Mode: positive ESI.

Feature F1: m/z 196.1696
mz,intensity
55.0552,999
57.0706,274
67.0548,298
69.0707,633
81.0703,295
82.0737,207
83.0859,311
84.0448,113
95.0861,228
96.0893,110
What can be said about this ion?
The ion is C12H22NO+. Confidence 1.00. It comes off at 6.5 min.

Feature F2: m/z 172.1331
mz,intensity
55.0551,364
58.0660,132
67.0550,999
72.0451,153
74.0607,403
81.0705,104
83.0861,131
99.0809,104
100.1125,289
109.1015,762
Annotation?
The ion is C9H18NO2+. Confidence 1.00. It comes off at 6.4 min.

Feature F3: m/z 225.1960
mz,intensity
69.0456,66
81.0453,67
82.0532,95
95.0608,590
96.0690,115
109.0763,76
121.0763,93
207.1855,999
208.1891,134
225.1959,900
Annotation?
C13H25N2O+; most likely C13H24N2O as [M+H]+. No structure assigned. Confidence 0.99. It comes off at 6.6 min.
Structure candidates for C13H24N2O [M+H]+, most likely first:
1-(1H-imidazol-2-yl)decan-1-ol, CCCCCCCCCC(O)c1ncc[nH]1 (0.31)
something else (0.69)

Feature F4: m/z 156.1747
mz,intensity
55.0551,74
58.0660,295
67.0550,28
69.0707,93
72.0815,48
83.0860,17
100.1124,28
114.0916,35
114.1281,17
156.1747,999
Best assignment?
Peaks explained: 72.0815 C4H10N+, 69.0707 C5H9+, 58.0660 C3H8N+, 55.0551 C4H7+. The ion is C10H22N+. Confidence 0.99. It comes off at 6.6 min.

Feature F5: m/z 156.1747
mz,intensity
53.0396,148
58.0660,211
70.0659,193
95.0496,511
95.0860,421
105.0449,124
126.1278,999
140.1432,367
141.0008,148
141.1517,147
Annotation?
Fragments: 140.1432 C9H18N+, 126.1278 C8H16N+. The ion is C10H22N+. Confidence 0.98. It comes off at 6.6 min.

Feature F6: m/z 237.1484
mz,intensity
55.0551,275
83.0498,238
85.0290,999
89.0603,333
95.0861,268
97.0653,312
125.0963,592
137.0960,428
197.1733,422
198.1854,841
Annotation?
C14H21O3+; most likely C14H20O3 as [M+H]+. No structure assigned. Confidence 0.92. It comes off at 6.5 min.
Structure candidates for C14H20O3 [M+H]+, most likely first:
3(10)-Caren-4-ol, acetoacetic acid ester, C=C1CC2C(CC1OC(=O)CC(C)=O)C2(C)C (0.08)
CC(=O)CC(=O)C=CC12OC1CCCC2(C)C (in silico) (0.05)
something else (0.87)

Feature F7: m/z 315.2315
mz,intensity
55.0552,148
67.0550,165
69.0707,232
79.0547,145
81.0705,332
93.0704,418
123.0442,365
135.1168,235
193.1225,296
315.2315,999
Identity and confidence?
Fragments: 123.0442 C7H7O2+, 93.0704 C7H9+. C21H31O2+; most likely C21H30O2 as [M+H]+. No structure assigned. Confidence 0.97. It comes off at 6.5 min.
Structure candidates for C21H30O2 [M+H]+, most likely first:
delta9-Tetrahydrocannabinol, CCCCCc1cc(O)c2c(c1)OC(C)(C)C1CCC(C)=CC21 (0.16)
Cannabidiol, C=C(C)C1CCC(C)=CC1c1c(O)cc(CCCCC)cc1O (0.14)
C=C(C)C1CC(C)C=CC1c1c(O)cc(CCCCC)cc1O (0.04)
C=C(C)C1CCC=C(C)C1c1c(O)cc(CCCCC)cc1O (0.04)
something else (0.62)

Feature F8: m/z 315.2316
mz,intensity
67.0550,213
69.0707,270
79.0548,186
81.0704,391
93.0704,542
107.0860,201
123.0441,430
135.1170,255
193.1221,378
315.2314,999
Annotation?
Fragments: 123.0441 C7H7O2+, 93.0704 C7H9+, 81.0704 C6H9+. C21H31O2+; most likely C21H30O2 as [M+H]+. No structure assigned. Confidence 0.97. It comes off at 6.5 min.
Structure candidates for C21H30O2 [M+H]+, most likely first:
delta9-Tetrahydrocannabinol, CCCCCc1cc(O)c2c(c1)OC(C)(C)C1CCC(C)=CC21 (0.16)
Cannabidiol, C=C(C)C1CCC(C)=CC1c1c(O)cc(CCCCC)cc1O (0.14)
C=C(C)C1CC(C)C=CC1c1c(O)cc(CCCCC)cc1O (0.04)
C=C(C)C1CCC=C(C)C1c1c(O)cc(CCCCC)cc1O (0.04)
something else (0.62)

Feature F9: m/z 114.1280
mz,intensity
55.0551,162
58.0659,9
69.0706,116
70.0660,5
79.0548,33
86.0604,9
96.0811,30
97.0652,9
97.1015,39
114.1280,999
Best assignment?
The ion is C7H16N+. Confidence 1.00. It comes off at 6.6 min.

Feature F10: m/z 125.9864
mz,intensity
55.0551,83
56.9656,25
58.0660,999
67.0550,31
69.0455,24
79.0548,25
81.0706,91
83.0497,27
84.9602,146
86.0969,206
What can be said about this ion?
Unassigned. It comes off at 6.6 min.

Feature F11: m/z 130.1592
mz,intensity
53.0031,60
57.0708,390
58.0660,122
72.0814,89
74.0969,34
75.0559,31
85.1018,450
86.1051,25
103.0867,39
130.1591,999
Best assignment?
The ion is C8H20N+. Confidence 0.97. It comes off at 6.5 min.

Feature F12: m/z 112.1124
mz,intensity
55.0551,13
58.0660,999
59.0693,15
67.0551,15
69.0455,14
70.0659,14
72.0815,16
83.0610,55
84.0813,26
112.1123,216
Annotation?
The ion is C7H14N+. Confidence 0.91. It comes off at 6.6 min.
Structure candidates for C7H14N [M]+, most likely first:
1,1-dimethyl-3,6-dihydro-2H-pyridin-1-ium, C[N+]1(C)CC=CCC1 (0.41)
C=CC1CC[N+]1(C)C (in silico) (0.03)
something else (0.56)

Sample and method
Source given for the study: Water
Run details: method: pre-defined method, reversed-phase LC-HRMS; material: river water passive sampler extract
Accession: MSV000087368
